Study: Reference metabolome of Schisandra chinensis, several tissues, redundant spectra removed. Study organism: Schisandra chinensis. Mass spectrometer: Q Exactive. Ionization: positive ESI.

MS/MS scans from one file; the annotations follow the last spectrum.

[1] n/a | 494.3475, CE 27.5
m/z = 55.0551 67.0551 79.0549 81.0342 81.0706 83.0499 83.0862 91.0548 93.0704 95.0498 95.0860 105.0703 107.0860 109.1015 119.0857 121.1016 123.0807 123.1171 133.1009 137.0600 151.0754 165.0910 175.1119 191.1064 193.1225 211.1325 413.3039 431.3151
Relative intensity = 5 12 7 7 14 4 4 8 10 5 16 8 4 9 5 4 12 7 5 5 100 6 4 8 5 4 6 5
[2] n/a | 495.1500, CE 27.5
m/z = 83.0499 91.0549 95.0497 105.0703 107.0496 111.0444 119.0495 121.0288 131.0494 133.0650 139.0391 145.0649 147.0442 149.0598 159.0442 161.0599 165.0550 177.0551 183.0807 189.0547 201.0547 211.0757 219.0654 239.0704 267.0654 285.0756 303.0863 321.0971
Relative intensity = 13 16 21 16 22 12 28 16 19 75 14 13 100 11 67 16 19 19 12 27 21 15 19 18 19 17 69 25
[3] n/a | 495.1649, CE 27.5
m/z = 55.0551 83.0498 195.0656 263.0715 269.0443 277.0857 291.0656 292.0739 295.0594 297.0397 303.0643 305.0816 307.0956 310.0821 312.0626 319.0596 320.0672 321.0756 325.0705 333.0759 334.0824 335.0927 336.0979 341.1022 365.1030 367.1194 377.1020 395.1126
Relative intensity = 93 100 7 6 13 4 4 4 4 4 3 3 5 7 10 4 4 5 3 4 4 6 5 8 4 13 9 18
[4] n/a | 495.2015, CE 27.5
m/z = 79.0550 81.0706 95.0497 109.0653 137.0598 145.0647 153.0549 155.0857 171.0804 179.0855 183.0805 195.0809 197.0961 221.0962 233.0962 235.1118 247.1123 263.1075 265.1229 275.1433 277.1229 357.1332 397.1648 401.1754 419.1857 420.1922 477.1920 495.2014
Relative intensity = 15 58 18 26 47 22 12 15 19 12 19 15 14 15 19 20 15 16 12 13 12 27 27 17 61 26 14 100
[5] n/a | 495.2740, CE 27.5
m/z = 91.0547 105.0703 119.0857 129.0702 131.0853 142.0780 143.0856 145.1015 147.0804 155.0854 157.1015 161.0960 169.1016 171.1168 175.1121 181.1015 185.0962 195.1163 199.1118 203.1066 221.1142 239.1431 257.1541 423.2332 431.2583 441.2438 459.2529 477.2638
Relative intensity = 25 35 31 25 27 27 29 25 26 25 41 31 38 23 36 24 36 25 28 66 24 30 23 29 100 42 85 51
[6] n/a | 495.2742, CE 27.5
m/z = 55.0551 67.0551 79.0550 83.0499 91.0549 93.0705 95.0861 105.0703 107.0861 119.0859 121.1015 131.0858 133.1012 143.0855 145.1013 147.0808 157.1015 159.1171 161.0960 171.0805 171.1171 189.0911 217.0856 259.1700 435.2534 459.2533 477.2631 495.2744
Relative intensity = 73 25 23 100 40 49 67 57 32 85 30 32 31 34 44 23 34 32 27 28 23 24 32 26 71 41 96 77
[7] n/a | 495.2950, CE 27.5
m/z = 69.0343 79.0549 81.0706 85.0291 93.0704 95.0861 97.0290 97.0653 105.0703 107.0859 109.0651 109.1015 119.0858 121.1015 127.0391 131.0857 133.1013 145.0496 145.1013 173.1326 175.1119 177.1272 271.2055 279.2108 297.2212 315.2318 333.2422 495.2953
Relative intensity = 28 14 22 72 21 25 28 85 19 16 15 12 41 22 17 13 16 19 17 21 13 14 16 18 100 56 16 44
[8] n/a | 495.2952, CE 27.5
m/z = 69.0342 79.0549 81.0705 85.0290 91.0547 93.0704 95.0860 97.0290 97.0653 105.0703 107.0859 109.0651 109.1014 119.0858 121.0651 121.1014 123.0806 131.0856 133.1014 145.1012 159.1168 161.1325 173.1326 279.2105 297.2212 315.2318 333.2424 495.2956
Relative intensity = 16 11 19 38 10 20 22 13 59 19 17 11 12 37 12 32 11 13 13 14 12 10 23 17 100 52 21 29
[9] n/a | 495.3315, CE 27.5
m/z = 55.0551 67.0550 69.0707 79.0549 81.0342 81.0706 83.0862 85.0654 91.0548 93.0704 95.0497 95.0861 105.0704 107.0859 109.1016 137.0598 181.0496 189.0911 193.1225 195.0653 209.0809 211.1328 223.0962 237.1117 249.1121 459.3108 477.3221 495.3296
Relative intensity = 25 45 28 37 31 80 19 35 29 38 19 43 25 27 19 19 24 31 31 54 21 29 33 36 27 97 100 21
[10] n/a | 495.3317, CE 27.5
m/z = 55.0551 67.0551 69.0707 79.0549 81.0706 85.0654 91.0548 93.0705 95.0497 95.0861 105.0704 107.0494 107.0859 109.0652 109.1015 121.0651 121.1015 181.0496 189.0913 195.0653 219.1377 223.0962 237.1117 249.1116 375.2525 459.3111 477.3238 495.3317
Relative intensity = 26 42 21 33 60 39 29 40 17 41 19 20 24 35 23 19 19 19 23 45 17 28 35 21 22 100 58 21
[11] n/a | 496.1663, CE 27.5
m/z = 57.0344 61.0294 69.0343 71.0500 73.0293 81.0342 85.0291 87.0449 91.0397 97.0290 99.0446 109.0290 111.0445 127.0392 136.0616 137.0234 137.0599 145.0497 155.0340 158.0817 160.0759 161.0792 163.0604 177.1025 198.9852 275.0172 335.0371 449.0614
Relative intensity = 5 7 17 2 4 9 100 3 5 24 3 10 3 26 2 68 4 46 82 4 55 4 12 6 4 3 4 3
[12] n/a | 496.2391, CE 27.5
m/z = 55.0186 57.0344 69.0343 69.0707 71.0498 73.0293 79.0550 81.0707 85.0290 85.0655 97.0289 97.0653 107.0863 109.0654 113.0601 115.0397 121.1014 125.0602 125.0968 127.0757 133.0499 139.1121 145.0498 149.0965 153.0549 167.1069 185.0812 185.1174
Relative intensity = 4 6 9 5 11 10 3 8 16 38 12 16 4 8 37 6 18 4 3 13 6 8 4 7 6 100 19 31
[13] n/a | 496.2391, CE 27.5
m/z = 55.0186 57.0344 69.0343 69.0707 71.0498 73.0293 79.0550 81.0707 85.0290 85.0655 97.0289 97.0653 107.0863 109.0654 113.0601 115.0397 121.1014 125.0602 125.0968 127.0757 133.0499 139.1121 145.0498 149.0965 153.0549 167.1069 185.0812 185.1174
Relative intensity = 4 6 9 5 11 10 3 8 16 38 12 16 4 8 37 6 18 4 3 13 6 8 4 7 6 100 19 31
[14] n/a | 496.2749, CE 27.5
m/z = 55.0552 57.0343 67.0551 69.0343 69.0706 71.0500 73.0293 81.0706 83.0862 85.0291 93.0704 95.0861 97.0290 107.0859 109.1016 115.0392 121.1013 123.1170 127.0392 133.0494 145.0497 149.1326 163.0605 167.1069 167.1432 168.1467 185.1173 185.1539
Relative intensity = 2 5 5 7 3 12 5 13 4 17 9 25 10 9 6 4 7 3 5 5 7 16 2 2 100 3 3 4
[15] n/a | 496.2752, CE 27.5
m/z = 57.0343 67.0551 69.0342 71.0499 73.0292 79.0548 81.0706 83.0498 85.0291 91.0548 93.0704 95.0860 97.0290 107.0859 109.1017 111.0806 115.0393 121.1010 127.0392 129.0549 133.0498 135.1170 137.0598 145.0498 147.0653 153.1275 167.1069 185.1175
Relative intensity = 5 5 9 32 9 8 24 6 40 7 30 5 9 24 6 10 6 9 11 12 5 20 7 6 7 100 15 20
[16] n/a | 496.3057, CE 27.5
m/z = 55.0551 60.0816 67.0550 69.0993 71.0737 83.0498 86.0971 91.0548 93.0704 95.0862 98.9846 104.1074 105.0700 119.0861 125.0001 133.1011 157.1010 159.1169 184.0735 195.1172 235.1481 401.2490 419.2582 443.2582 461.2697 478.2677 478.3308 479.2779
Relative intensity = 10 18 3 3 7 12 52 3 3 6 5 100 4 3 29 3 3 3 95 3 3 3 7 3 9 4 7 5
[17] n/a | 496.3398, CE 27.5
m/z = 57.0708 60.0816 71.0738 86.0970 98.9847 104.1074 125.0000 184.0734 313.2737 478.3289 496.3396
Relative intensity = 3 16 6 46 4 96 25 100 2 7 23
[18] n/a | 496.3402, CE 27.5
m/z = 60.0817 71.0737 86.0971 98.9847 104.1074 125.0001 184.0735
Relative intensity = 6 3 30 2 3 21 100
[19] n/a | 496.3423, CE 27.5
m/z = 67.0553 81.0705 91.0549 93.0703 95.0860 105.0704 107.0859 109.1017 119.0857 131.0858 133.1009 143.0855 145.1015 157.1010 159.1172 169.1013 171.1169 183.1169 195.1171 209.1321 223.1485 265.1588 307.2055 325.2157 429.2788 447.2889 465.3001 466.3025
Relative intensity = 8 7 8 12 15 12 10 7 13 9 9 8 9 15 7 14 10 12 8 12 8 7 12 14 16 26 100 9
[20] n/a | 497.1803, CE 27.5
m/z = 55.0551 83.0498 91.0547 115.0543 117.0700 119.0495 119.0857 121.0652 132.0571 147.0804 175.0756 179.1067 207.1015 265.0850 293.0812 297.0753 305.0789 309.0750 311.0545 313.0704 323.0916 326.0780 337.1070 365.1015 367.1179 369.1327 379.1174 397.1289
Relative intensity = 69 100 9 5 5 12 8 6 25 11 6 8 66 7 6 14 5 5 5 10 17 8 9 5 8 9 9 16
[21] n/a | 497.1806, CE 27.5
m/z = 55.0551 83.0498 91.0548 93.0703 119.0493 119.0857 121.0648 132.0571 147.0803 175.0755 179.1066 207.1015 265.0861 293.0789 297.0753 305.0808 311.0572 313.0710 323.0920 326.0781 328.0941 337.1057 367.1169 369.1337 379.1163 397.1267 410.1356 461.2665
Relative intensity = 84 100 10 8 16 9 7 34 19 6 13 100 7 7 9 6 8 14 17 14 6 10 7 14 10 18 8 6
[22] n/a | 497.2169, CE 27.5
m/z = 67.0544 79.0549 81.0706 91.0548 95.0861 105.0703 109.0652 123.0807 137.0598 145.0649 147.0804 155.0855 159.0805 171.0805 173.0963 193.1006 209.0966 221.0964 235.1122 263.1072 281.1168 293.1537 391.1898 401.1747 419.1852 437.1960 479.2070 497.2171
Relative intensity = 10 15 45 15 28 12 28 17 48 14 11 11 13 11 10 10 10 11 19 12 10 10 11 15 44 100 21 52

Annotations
1 (494.3475): Likely formula C28H44O6 ([M+NH4]+, ion C28H48NO6+).
Assigned peaks: 55.0551 C4H7+ | 67.0551 C5H7+ | 79.0549 C6H7+ | 81.0342 C5H5O+ | 81.0706 C6H9+ | 83.0499 C5H7O+ | 83.0862 C6H11+ | 91.0548 C7H7+ | 93.0704 C7H9+ | 95.0498 C6H7O+ | 95.0860 C7H11+ | 105.0703 C8H9+ | 107.0860 C8H11+ | 109.1015 C8H13+ | 119.0857 C9H11+ | 121.1016 C9H13+ | 123.0807 C8H11O+ | 123.1171 C9H15+ | 133.1009 C10H13+ | 137.0600 C8H9O2+ | 151.0754 C9H11O2+ | 165.0910 C10H13O2+ | 175.1119 C12H15O+ | 191.1064 C12H15O2+ | 193.1225 C12H17O2+ | 211.1325 C12H19O3+ | 431.3151 C27H43O4+
2 (495.1500): Best ion formula, uncertain: C23H27O12+.
Assigned peaks: 83.0499 C5H7O+ | 91.0549 C7H7+ | 95.0497 C6H7O+ | 105.0703 C8H9+ | 107.0496 C7H7O+ | 111.0444 C6H7O2+ | 119.0495 C8H7O+ | 121.0288 C7H5O2+ | 131.0494 C9H7O+ | 133.0650 C9H9O+ | 139.0391 C7H7O3+ | 145.0649 C10H9O+ | 147.0442 C9H7O2+ | 149.0598 C9H9O2+ | 159.0442 C10H7O2+ | 161.0599 C10H9O2+ | 165.0550 C9H9O3+ | 177.0551 C10H9O3+ | 183.0807 C13H11O+ | 189.0547 C11H9O3+ | 201.0547 C12H9O3+ | 211.0757 C14H11O2+ | 219.0654 C12H11O4+ | 239.0704 C15H11O3+ | 267.0654 C16H11O4+ | 285.0756 C16H13O5+ | 303.0863 C16H15O6+ | 321.0971 C16H17O7+
3 (495.1649): Ion formula C27H27O9+; adduct and structure open.
Assigned peaks: 55.0551 C4H7+ | 83.0498 C5H7O+ | 195.0656 C10H11O4+ | 263.0715 C17H11O3+ | 269.0443 C15H9O5+ | 297.0397 C16H9O6+ | 312.0626 C17H12O6+• | 321.0756 C19H13O5+ | 333.0759 C20H13O5+ | 335.0927 C20H15O5+ | 341.1022 C19H17O6+ | 367.1194 C21H19O6+ | 377.1020 C22H17O6+ | 395.1126 C22H19O7+
4 (495.2015): Ion formula C28H31O8+; adduct and structure open.
Assigned peaks: 79.0550 C6H7+ | 81.0706 C6H9+ | 95.0497 C6H7O+ | 109.0653 C7H9O+ | 137.0598 C8H9O2+ | 145.0647 C10H9O+ | 153.0549 C8H9O3+ | 155.0857 C12H11+ | 171.0804 C12H11O+ | 179.0855 C14H11+ | 183.0805 C13H11O+ | 195.0809 C14H11O+ | 197.0961 C14H13O+ | 221.0962 C16H13O+ | 233.0962 C17H13O+ | 235.1118 C17H15O+ | 247.1123 C18H15O+ | 263.1075 C18H15O2+ | 265.1229 C18H17O2+ | 275.1433 C20H19O+ | 277.1229 C19H17O2+ | 357.1332 C20H21O6+ | 397.1648 C23H25O6+ | 401.1754 C26H25O4+ | 419.1857 C26H27O5+ | 477.1920 C28H29O7+ | 495.2014 C28H31O8+ precursor
5 (495.2740): Formula only (level 4): ion C30H39O6+; adduct uncertain.
Assigned peaks: 91.0547 C7H7+ | 105.0703 C8H9+ | 119.0857 C9H11+ | 129.0702 C10H9+ | 131.0853 C10H11+ | 142.0780 C11H10+• | 143.0856 C11H11+ | 145.1015 C11H13+ | 147.0804 C10H11O+ | 155.0854 C12H11+ | 157.1015 C12H13+ | 161.0960 C11H13O+ | 169.1016 C13H13+ | 171.1168 C13H15+ | 175.1121 C12H15O+ | 181.1015 C14H13+ | 185.0962 C13H13O+ | 195.1163 C15H15+ | 199.1118 C14H15O+ | 203.1066 C13H15O2+ | 239.1431 C17H19O+ | 257.1541 C17H21O2+ | 423.2332 C30H31O2+ | 431.2583 C29H35O3+ | 441.2438 C30H33O3+ | 459.2529 C30H35O4+ | 477.2638 C30H37O5+
6 (495.2742): Ion formula C30H39O6+; adduct and structure open.
Assigned peaks: 55.0551 C4H7+ | 67.0551 C5H7+ | 79.0550 C6H7+ | 83.0499 C5H7O+ | 91.0549 C7H7+ | 93.0705 C7H9+ | 95.0861 C7H11+ | 105.0703 C8H9+ | 107.0861 C8H11+ | 119.0859 C9H11+ | 121.1015 C9H13+ | 131.0858 C10H11+ | 133.1012 C10H13+ | 143.0855 C11H11+ | 145.1013 C11H13+ | 147.0808 C10H11O+ | 157.1015 C12H13+ | 159.1171 C12H15+ | 161.0960 C11H13O+ | 171.0805 C12H11O+ | 171.1171 C13H15+ | 189.0911 C12H13O2+ | 217.0856 C13H13O3+ | 259.1700 C17H23O2+ | 435.2534 C28H35O4+ | 459.2533 C30H35O4+ | 477.2631 C30H37O5+ | 495.2744 C30H39O6+ precursor
7 (495.2950): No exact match. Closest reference: testosterone glucoside, CC12CCC(=O)C=C1CCC1C2CCC2(C)C(OC3OC(CO)C(O)C(O)C3O)CCC12 ([M+H]+ 451.2690), shifted by +44.0262 (+C2H4O). That gives C27H42O8 ([M+H]+). The scaffold is a hypothesis.
Assigned peaks: 69.0343 C4H5O+ | 79.0549 C6H7+ | 81.0706 C6H9+ | 85.0291 C4H5O2+ | 93.0704 C7H9+ | 95.0861 C7H11+ | 97.0290 C5H5O2+ | 97.0653 C6H9O+ | 105.0703 C8H9+ | 107.0859 C8H11+ | 109.0651 C7H9O+ | 119.0858 C9H11+ | 121.1015 C9H13+ | 127.0391 C6H7O3+ | 131.0857 C10H11+ | 133.1013 C10H13+ | 145.0496 C6H9O4+ | 145.1013 C11H13+ | 173.1326 C13H17+ | 175.1119 C12H15O+ | 177.1272 C12H17O+ | 271.2055 C19H27O+ | 297.2212 C21H29O+ | 315.2318 C21H31O2+ | 333.2422 C21H33O3+ | 495.2953 C27H43O8+ precursor
8 (495.2952): Ion formula C27H43O8+; adduct and structure open.
Assigned peaks: 69.0342 C4H5O+ | 79.0549 C6H7+ | 81.0705 C6H9+ | 85.0290 C4H5O2+ | 91.0547 C7H7+ | 93.0704 C7H9+ | 95.0860 C7H11+ | 97.0290 C5H5O2+ | 97.0653 C6H9O+ | 105.0703 C8H9+ | 107.0859 C8H11+ | 109.0651 C7H9O+ | 109.1014 C8H13+ | 119.0858 C9H11+ | 121.0651 C8H9O+ | 121.1014 C9H13+ | 123.0806 C8H11O+ | 131.0856 C10H11+ | 133.1014 C10H13+ | 145.1012 C11H13+ | 159.1168 C12H15+ | 161.1325 C12H17+ | 173.1326 C13H17+ | 297.2212 C21H29O+ | 315.2318 C21H31O2+ | 333.2424 C21H33O3+ | 495.2956 C27H43O8+ precursor
9 (495.3315): Ion formula C28H47O7+; adduct and structure open.
Assigned peaks: 55.0551 C4H7+ | 67.0550 C5H7+ | 69.0707 C5H9+ | 79.0549 C6H7+ | 81.0342 C5H5O+ | 81.0706 C6H9+ | 83.0862 C6H11+ | 85.0654 C5H9O+ | 91.0548 C7H7+ | 93.0704 C7H9+ | 95.0497 C6H7O+ | 95.0861 C7H11+ | 105.0704 C8H9+ | 107.0859 C8H11+ | 109.1016 C8H13+ | 137.0598 C8H9O2+ | 181.0496 C9H9O4+ | 189.0911 C12H13O2+ | 193.1225 C12H17O2+ | 195.0653 C10H11O4+ | 209.0809 C11H13O4+ | 211.1328 C12H19O3+ | 223.0962 C12H15O4+ | 237.1117 C13H17O4+ | 249.1121 C14H17O4+ | 459.3108 C28H43O5+ | 477.3221 C28H45O6+ | 495.3296 C28H47O7+ precursor
10 (495.3317): Ion formula C28H47O7+; adduct and structure open.
Assigned peaks: 55.0551 C4H7+ | 67.0551 C5H7+ | 69.0707 C5H9+ | 79.0549 C6H7+ | 81.0706 C6H9+ | 85.0654 C5H9O+ | 91.0548 C7H7+ | 93.0705 C7H9+ | 95.0497 C6H7O+ | 95.0861 C7H11+ | 105.0704 C8H9+ | 107.0494 C7H7O+ | 107.0859 C8H11+ | 109.0652 C7H9O+ | 109.1015 C8H13+ | 121.0651 C8H9O+ | 121.1015 C9H13+ | 181.0496 C9H9O4+ | 189.0913 C12H13O2+ | 195.0653 C10H11O4+ | 219.1377 C14H19O2+ | 223.0962 C12H15O4+ | 237.1117 C13H17O4+ | 249.1116 C14H17O4+ | 375.2525 C23H35O4+ | 459.3111 C28H43O5+ | 495.3317 C28H47O7+ precursor
11 (496.1663): Ion formula C19H30NO14+; adduct and structure open.
Assigned peaks: 57.0344 C3H5O+ | 61.0294 C2H5O2+ | 69.0343 C4H5O+ | 81.0342 C5H5O+ | 85.0291 C4H5O2+ | 91.0397 C3H7O3+ | 97.0290 C5H5O2+ | 109.0290 C6H5O2+ | 127.0392 C6H7O3+ | 137.0234 C7H5O3+ | 137.0599 C8H9O2+ | 145.0497 C6H9O4+ | 155.0340 C7H7O4+ | 158.0817 C7H12NO3+ | 160.0759 C10H10NO+ | 163.0604 C6H11O5+
12 (496.2391): Likely formula C21H34O12 ([M+NH4]+, ion C21H38NO12+).
Assigned peaks: 55.0186 C3H3O+ | 57.0344 C3H5O+ | 69.0343 C4H5O+ | 69.0707 C5H9+ | 71.0498 C4H7O+ | 73.0293 C3H5O2+ | 81.0707 C6H9+ | 85.0290 C4H5O2+ | 85.0655 C5H9O+ | 97.0289 C5H5O2+ | 97.0653 C6H9O+ | 109.0654 C7H9O+ | 113.0601 C6H9O2+ | 115.0397 C5H7O3+ | 121.1014 C9H13+ | 125.0602 C7H9O2+ | 127.0757 C7H11O2+ | 133.0499 C5H9O4+ | 139.1121 C9H15O+ | 149.0965 C10H13O+ | 153.0549 C8H9O3+ | 167.1069 C10H15O2+ | 185.0812 C9H13O4+ | 185.1174 C10H17O3+
13 (496.2391): Likely formula C21H34O12 ([M+NH4]+, ion C21H38NO12+).
Assigned peaks: 55.0186 C3H3O+ | 57.0344 C3H5O+ | 69.0343 C4H5O+ | 69.0707 C5H9+ | 71.0498 C4H7O+ | 73.0293 C3H5O2+ | 81.0707 C6H9+ | 85.0290 C4H5O2+ | 85.0655 C5H9O+ | 97.0289 C5H5O2+ | 97.0653 C6H9O+ | 109.0654 C7H9O+ | 113.0601 C6H9O2+ | 115.0397 C5H7O3+ | 121.1014 C9H13+ | 125.0602 C7H9O2+ | 127.0757 C7H11O2+ | 133.0499 C5H9O4+ | 139.1121 C9H15O+ | 149.0965 C10H13O+ | 153.0549 C8H9O3+ | 167.1069 C10H15O2+ | 185.0812 C9H13O4+ | 185.1174 C10H17O3+
14 (496.2749): Likely formula C22H38O11 ([M+NH4]+, ion C22H42NO11+).
Assigned peaks: 57.0343 C3H5O+ | 67.0551 C5H7+ | 69.0343 C4H5O+ | 71.0500 C4H7O+ | 73.0293 C3H5O2+ | 81.0706 C6H9+ | 85.0291 C4H5O2+ | 93.0704 C7H9+ | 95.0861 C7H11+ | 97.0290 C5H5O2+ | 107.0859 C8H11+ | 109.1016 C8H13+ | 115.0392 C5H7O3+ | 121.1013 C9H13+ | 127.0392 C6H7O3+ | 133.0494 C5H9O4+ | 145.0497 C6H9O4+ | 149.1326 C11H17+ | 167.1432 C11H19O+
15 (496.2752): Likely formula C22H38O11 ([M+NH4]+, ion C22H42NO11+).
Assigned peaks: 57.0343 C3H5O+ | 67.0551 C5H7+ | 69.0342 C4H5O+ | 71.0499 C4H7O+ | 73.0292 C3H5O2+ | 79.0548 C6H7+ | 81.0706 C6H9+ | 83.0498 C5H7O+ | 85.0291 C4H5O2+ | 91.0548 C7H7+ | 93.0704 C7H9+ | 95.0860 C7H11+ | 97.0290 C5H5O2+ | 107.0859 C8H11+ | 109.1017 C8H13+ | 111.0806 C7H11O+ | 115.0393 C5H7O3+ | 121.1010 C9H13+ | 127.0392 C6H7O3+ | 129.0549 C6H9O3+ | 133.0498 C5H9O4+ | 135.1170 C10H15+ | 137.0598 C8H9O2+ | 145.0498 C6H9O4+ | 147.0653 C6H11O4+ | 153.1275 C10H17O+ | 167.1069 C10H15O2+ | 185.1175 C10H17O3+
16 (496.3057): [M+H]+ of PC 15:0, C23H46NO8P.
Assigned peaks: 55.0551 C4H7+ | 60.0816 C3H10N+ | 83.0498 C5H7O+ | 86.0971 C5H12N+ | 95.0862 C7H11+ | 98.9846 H4O4P+ | 104.1074 C5H14NO+ | 125.0001 C2H6O4P+ | 184.0735 C5H15NO4P+ | 479.2779 C23H44O8P+
17 (496.3398): lysophosphatidylcholine; LPC 16:0; C24H50NO7P; [M+H]+.
Assigned peaks: 60.0816 C3H10N+ | 86.0970 C5H12N+ | 98.9847 H4O4P+ | 104.1074 C5H14NO+ | 125.0000 C2H6O4P+ | 184.0734 C5H15NO4P+ | 478.3289 C24H49NO6P+ | 496.3396 C24H51NO7P+ precursor
18 (496.3402): Lipid: LPC 16:0 (C24H50NO7P, [M+H]+).
Assigned peaks: 60.0817 C3H10N+ | 86.0971 C5H12N+ | 125.0001 C2H6O4P+ | 184.0735 C5H15NO4P+
19 (496.3423): Best ion formula, uncertain: C31H46NO4+.
Assigned peaks: 67.0553 C5H7+ | 81.0705 C6H9+ | 91.0549 C7H7+ | 93.0703 C7H9+ | 95.0860 C7H11+ | 105.0704 C8H9+ | 107.0859 C8H11+ | 109.1017 C8H13+ | 119.0857 C9H11+ | 131.0858 C10H11+ | 133.1009 C10H13+ | 143.0855 C11H11+ | 145.1015 C11H13+ | 157.1010 C12H13+ | 159.1172 C12H15+ | 169.1013 C13H13+ | 171.1169 C13H15+ | 183.1169 C14H15+ | 195.1171 C15H15+ | 209.1321 C16H17+ | 223.1485 C17H19+ | 265.1588 C19H21O+ | 307.2055 C22H27O+ | 325.2157 C22H29O2+ | 429.2788 C30H37O2+ | 447.2889 C30H39O3+ | 465.3001 C30H41O4+
20 (497.1803): Ion formula C27H29O9+; adduct and structure open.
Assigned peaks: 55.0551 C4H7+ | 83.0498 C5H7O+ | 91.0547 C7H7+ | 115.0543 C9H7+ | 117.0700 C9H9+ | 119.0495 C8H7O+ | 119.0857 C9H11+ | 121.0652 C8H9O+ | 132.0571 C9H8O+• | 147.0804 C10H11O+ | 175.0756 C11H11O2+ | 179.1067 C11H15O2+ | 207.1015 C12H15O3+ | 293.0812 C18H13O4+ | 297.0753 C17H13O5+ | 313.0704 C17H13O6+ | 323.0916 C19H15O5+ | 337.1070 C20H17O5+ | 365.1015 C21H17O6+ | 367.1179 C21H19O6+ | 379.1174 C22H19O6+ | 397.1289 C22H21O7+
21 (497.1806): Ion formula C27H29O9+; adduct and structure open.
Assigned peaks: 55.0551 C4H7+ | 83.0498 C5H7O+ | 91.0548 C7H7+ | 93.0703 C7H9+ | 119.0493 C8H7O+ | 119.0857 C9H11+ | 121.0648 C8H9O+ | 132.0571 C9H8O+• | 147.0803 C10H11O+ | 175.0755 C11H11O2+ | 179.1066 C11H15O2+ | 207.1015 C12H15O3+ | 265.0861 C17H13O3+ | 297.0753 C17H13O5+ | 305.0808 C19H13O4+ | 313.0710 C17H13O6+ | 323.0920 C19H15O5+ | 326.0781 C18H14O6+• | 369.1337 C21H21O6+
22 (497.2169): Ion formula C28H33O8+; adduct and structure open.
Assigned peaks: 67.0544 C5H7+ | 79.0549 C6H7+ | 81.0706 C6H9+ | 91.0548 C7H7+ | 95.0861 C7H11+ | 105.0703 C8H9+ | 109.0652 C7H9O+ | 123.0807 C8H11O+ | 137.0598 C8H9O2+ | 145.0649 C10H9O+ | 147.0804 C10H11O+ | 155.0855 C12H11+ | 159.0805 C11H11O+ | 171.0805 C12H11O+ | 173.0963 C12H13O+ | 193.1006 C15H13+ | 209.0966 C15H13O+ | 221.0964 C16H13O+ | 235.1122 C17H15O+ | 263.1072 C18H15O2+ | 281.1168 C18H17O3+ | 293.1537 C20H21O2+ | 391.1898 C25H27O4+ | 401.1747 C26H25O4+ | 419.1852 C26H27O5+ | 437.1960 C26H29O6+ | 479.2070 C28H31O7+ | 497.2171 C28H33O8+ precursor
